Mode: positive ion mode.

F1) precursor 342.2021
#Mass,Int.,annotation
135.0802,86,C9H11O+
116.0704,571,C5H10NO2+
86.0963,1000,C5H12N+
86.0599,49,C4H8NO+
70.0651,526,C4H8N+
-> Likely formula C16H27N3O5 ([M+H]+, ion C16H28N3O5+). CE 27.5.

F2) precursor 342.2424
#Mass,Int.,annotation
301.2155,461,C20H29O2+ (loss of C2H3N)
241.1942,191,C18H25+ (loss of C4H7NO2)
171.1161,141,C13H15+ (loss of C9H17NO2)
157.1009,197,C12H13+ (loss of C10H19NO2)
147.0800,222,C10H11O+ (loss of C12H21NO)
145.1010,403,C11H13+ (loss of C11H19NO2)
131.0853,233,C10H11+
123.1165,377,C9H15+
121.0645,1000,C8H9O+
119.0853,245,C9H11+
107.0854,180,C8H11+
105.0697,632,C8H9+
95.0852,166,C7H11+
81.0697,225,C6H9+
-> The ion is best explained as C22H32NO2+. CE 27.5.

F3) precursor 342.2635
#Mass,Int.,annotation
307.2264,291,C19H31O3+ (loss of H2O + NH3)
275.2003,561,C18H27O2+ (loss of CH9NO2)
119.0856,246,C9H11+
107.0856,231,C8H11+
105.0697,316,C8H9+
95.0854,381,C7H11+
93.0697,377,C7H9+
91.0540,329,C7H7+
81.0697,1000,C6H9+
79.0540,498,C6H7+
71.0491,453,C4H7O+
69.0698,355,C5H9+
67.0543,538,C5H7+
55.0545,293,C4H7+
-> The ion is C19H36NO4+. CE 27.5.

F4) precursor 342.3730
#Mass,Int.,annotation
342.3723,1000,C22H48NO+ (precursor)
230.2472,46,C14H32NO+ (loss of C8H16)
212.2369,25,C14H30N+ (loss of C8H18O)
174.1850,74,C10H24NO+ (loss of C12H24)
156.1747,32,C10H22N+ (loss of C12H26O)
127.0383,16,
86.0599,34,
85.0283,9,
72.0806,25,C4H10N+
71.0854,78,C5H11+
69.0335,9,
62.0602,47,C2H8NO+
58.0653,32,C3H8N+
57.0701,157,C4H9+
-> Likely formula C22H47NO ([M+H]+, ion C22H48NO+). CE 27.5.
Candidates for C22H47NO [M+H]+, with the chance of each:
  CCCCCCCCCCCCN(CCO)CCCCCCCC (in silico), p=0.11
  other, p=0.89

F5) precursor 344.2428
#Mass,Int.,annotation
131.0855,149,C10H11+
115.0752,156,C6H11O2+
107.0854,178,C8H11+
105.0696,153,C8H9+
97.0646,1000,C6H9O+
95.0853,155,C7H11+
95.0490,275,C6H7O+
93.0697,249,C7H9+
91.0541,225,C7H7+
81.0698,326,C6H9+
81.0333,178,C5H5O+
79.0541,379,C6H7+
69.0699,448,C5H9+
67.0543,339,C5H7+
-> Likely formula C18H30O5 ([M+NH4]+, ion C18H34NO5+). CE 27.5.

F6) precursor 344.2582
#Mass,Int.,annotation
303.2313,665,C20H31O2+ (loss of C2H3N)
285.2206,1000,C20H29O+ (loss of C2H5NO)
267.2100,466,C20H27+ (loss of C2H7NO2)
145.1010,431,C11H13+ (loss of C11H21NO2)
131.0852,412,C10H11+
121.1011,412,C9H13+
119.0854,555,C9H11+
109.1010,430,C8H13+
107.0855,540,C8H11+
105.0696,510,C8H9+
95.0854,447,C7H11+
93.0698,530,C7H9+
91.0539,382,C7H7+
81.0698,559,C6H9+
-> Best ion formula, uncertain: C22H34NO2+. CE 27.5.

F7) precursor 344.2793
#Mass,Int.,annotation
277.2148,321,C18H29O2+ (loss of CH9NO2)
109.1011,623,C8H13+
107.0851,344,C8H11+
105.0695,338,C8H9+
104.9921,361,
95.0853,644,C7H11+
93.0698,757,C7H9+
91.0540,429,C7H7+
83.0852,295,C6H11+
81.0697,979,C6H9+
79.0541,487,C6H7+
69.0697,337,C5H9+
67.0542,1000,C5H7+
55.0545,630,C4H7+
-> Likely formula C19H34O4 ([M+NH4]+, ion C19H38NO4+). CE 27.5.

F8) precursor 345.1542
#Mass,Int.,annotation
165.0908,376,C10H13O2+ (loss of C6H12O6)
155.1063,64,C9H15O2+ (loss of C7H10O6)
137.0959,1000,C9H13O+
137.0597,171,C8H9O2+
109.1010,581,C8H13+
109.0283,60,C6H5O2+
95.0853,78,C7H11+
95.0489,59,C6H7O+
86.0962,57,
81.0697,153,C6H9+
81.0334,152,C5H5O+
72.0807,62,
69.0335,57,C4H5O+
67.0543,267,C5H7+
-> The ion is C16H25O8+. CE 27.5.

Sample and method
Study organism: Manihot esculenta
Mass spectrometer: Q Exactive
Dataset: Reference metabolome of Manihot esculenta, several tissues, redundant spectra removed
